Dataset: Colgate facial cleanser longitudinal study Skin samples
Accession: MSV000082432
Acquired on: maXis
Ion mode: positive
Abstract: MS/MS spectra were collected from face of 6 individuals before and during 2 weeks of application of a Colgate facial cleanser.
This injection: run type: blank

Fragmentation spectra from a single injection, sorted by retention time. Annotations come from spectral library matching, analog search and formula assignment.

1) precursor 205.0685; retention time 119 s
99.005 100 <C2H4NaO3+ (C4H10O3 lost)>
100.873 4
122.061 9
147.024 7
155.102 7
164.984 10
165.035 13
169.087 7
171.100 7
175.019 30
177.037 7 <C4H10NaO6+ (C2H4 lost)>
181.036 15
187.099 7
187.128 8
187.149 7
188.135 9
189.106 16
205.069 79 <C6H14NaO6+ precursor>
Assignment: Likely formula C6H14O6 ([M+Na]+, ion C6H14NaO6+). Another ion of the same compound would help confirm this. (p = 0.90)

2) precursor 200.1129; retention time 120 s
75.044 7 <C3H7O2+ (C3H11NO4 lost)>
76.050 3
91.039 100 <C3H7O3+ (C3H11NO3 lost)>
115.072 5
158.153 5
166.107 15
171.976 4
173.049 4
190.997 3
Assignment: Likely formula C6H14O6 ([M+NH4]+, ion C6H18NO6+). (p = 0.95)

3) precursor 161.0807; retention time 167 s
101.060 25 <C5H9O2+ (C2H4O2 lost)>
105.034 8
129.055 100 <C6H9O3+ (CH4O lost)>
145.072 9
161.081 13 <C7H13O4+ precursor>
Assignment: Likely formula C7H12O4 ([M+H]+, ion C7H13O4+). (p = 0.99).
Candidates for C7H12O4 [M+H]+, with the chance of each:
0.12 Dimethyl glutarate, COC(=O)CCCC(=O)OC
0.05 dimethyl 2-methylbutanedioate, COC(=O)CC(C)C(=O)OC
0.83 something else

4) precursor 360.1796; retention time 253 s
100.113 5
105.038 34
109.099 9
159.045 10 <C10H7O2+>
163.075 100 <C10H11O2+ (C10H15NO3 lost)>
164.079 12
164.199 4
232.067 6
251.068 11
262.200 10
269.048 11
276.014 6
319.160 9
326.015 6
358.077 13
358.239 9
Assignment: Composition C20H26NO5+; not identified further. Another ion of the same compound would help confirm this. (p = 0.92)

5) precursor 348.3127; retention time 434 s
95.087 5
109.101 4 <C8H13+>
110.106 4
239.238 80 <C16H31O+ (C3H11NO3 lost)>
240.238 4
243.020 4
249.180 4
257.246 10 <C16H33O2+ (C3H9NO2 lost)>
265.252 4
291.120 4
296.197 5
297.203 4
313.125 4
313.274 100 <C19H37O3+ (H2O + NH3 lost)>
314.280 33
329.147 5
331.284 35 <C19H39O4+ (NH3 lost)>
332.288 11
Assignment: Tentative: MG 16:0 (C19H38O4, [M+NH4]+). Compound class: monoacylglycerol.

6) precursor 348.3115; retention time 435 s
95.088 5
99.081 4
109.100 9 <C8H13+>
123.119 3
163.110 4
169.047 4
228.130 5
239.235 21 <C16H31O+ (C3H11NO3 lost)>
240.241 14
257.247 10 <C16H33O2+ (C3H9NO2 lost)>
283.225 4
288.886 3
313.275 100 <C19H37O3+ (H2O + NH3 lost)>
314.268 7
331.284 34 <C19H39O4+ (NH3 lost)>
332.286 10
Assignment: [M+NH4]+ of C19H38O4. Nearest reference: MG 16:0; the fit is partial. (monoacylglycerol)

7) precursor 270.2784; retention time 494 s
85.101 14 <C6H13+ (C11H23NO lost)>
95.085 15 <C7H11+ (C10H25NO lost)>
202.892 9
247.027 8
270.278 100 <C17H36NO+ precursor>
Assignment: Composition C17H36NO+; not identified further. (p = 0.96)

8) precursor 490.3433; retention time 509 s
225.223 9
249.067 48 <C13H14O3P+>
251.088 10
305.132 51
332.163 8
361.190 75 <C21H30O3P+ (C8H19N lost)>
362.196 9
376.336 8
417.272 17
418.256 22
437.187 9
447.343 11
463.217 8
472.258 9
473.320 100 <C29H46O3P+ (NH3 lost)>
474.342 16
475.308 10
490.344 9 <C29H49NO3P+ precursor>
Assignment: Composition C29H49NO3P+; not identified further. Another ion of the same compound would help confirm this. (p = 0.94)

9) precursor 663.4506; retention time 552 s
204.154 18
252.034 13
309.119 18
327.078 32
351.177 13
367.307 13
383.141 55 <C22H24O4P+>
384.131 17
386.173 14
439.205 84 <C26H32O4P+>
495.264 100 <C30H40O4P+ (C12H24 lost)>
496.265 25
551.326 53 <C34H48O4P+ (C8H16 lost)>
552.333 40
607.363 18
607.386 18
608.390 14
663.460 77 <C42H64O4P+ precursor>
Assignment: [M+H]+ of C42H63O4P. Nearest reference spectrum Tris(2,4-di-tert-butylphenyl)phosphate, CC(C)(C)c1ccc(OP(=O)(Oc2ccc(C(C)(C)C)cc2C(C)(C)C)Oc2ccc(C(C)(C)C)cc2C(C)(C)C)c(C(C)(C)C)c1; the fit is partial, so an isomer is as likely. Belongs to Organic phosphoric acids and derivatives.

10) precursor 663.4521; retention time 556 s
87.044 7
228.100 8
251.045 16
263.171 7
327.080 14
337.108 8
383.141 47 <C22H24O4P+>
384.147 16
439.204 74 <C26H32O4P+>
440.223 15
495.262 70
496.275 25
497.277 13 <C30H42O4P+ (C12H22 lost)>
551.329 48 <C34H48O4P+ (C8H16 lost)>
607.390 40 <C38H56O4P+ (C4H8 lost)>
608.405 13
609.399 8
663.453 100 <C42H64O4P+ precursor>
Assignment: Level 3: C42H63O4P | [M+H]+ | Tris(2,4-di-tert-butylphenyl)phosphate or isomer | CC(C)(C)c1ccc(OP(=O)(Oc2ccc(C(C)(C)C)cc2C(C)(C)C)Oc2ccc(C(C)(C)C)cc2C(C)(C)C)c(C(C)(C)C)c1. (Organic phosphoric acids and derivatives)
